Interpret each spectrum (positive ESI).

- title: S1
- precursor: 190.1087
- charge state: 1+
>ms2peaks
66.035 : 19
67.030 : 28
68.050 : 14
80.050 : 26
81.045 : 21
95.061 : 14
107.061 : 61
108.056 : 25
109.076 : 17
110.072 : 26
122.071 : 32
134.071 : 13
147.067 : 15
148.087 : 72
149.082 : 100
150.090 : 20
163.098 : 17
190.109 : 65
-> Composition C9H12N5+; not identified further. It comes off at 286 s.

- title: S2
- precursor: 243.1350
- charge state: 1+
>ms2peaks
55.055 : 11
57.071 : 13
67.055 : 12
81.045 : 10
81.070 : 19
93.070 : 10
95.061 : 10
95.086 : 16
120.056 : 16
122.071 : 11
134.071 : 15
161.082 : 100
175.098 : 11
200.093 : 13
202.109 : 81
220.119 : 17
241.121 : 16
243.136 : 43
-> Composition C12H15N6+; not identified further. Another ion of the same compound would help confirm this. It comes off at 287 s.

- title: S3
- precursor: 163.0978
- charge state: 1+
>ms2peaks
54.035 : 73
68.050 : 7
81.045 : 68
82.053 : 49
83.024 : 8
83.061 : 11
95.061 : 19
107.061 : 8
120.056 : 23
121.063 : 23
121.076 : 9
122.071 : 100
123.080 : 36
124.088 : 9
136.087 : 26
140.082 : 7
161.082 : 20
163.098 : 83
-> Main product ions: 122.071 C6H8N3+, 81.045 C4H5N2+, 54.035 C3H4N+. Composition C8H11N4+; not identified further. It comes off at 287 s.

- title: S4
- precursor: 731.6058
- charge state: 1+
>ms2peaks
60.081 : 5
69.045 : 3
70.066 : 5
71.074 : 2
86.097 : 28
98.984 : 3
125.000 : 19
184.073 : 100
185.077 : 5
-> Fragments: 184.073 C5H15NO4P+, 125.000 C2H6O4P+, 86.097 C5H12N+. Fragments are those of a sphingomyelin. Mass fits SM 36:1;O2, C41H83N2O6P, as [M+H]+. It comes off at 288 s.

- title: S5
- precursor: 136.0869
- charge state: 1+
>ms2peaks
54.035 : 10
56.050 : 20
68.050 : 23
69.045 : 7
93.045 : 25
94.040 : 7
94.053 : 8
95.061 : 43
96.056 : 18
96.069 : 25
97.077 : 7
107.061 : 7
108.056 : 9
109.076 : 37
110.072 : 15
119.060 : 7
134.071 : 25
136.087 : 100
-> Composition C7H10N3+; not identified further. It comes off at 288 s.

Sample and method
Organism or sample type: Mus musculus
Acquired on: Q Exactive
Preparation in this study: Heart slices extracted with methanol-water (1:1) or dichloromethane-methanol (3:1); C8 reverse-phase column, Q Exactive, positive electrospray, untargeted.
Run details: extract: methanol-water (1:1); material: heart slices; method: C8 column, positive mode, Q Exactive; latitude and longitude as deposited: 35.19 N, 97.44 W
Project: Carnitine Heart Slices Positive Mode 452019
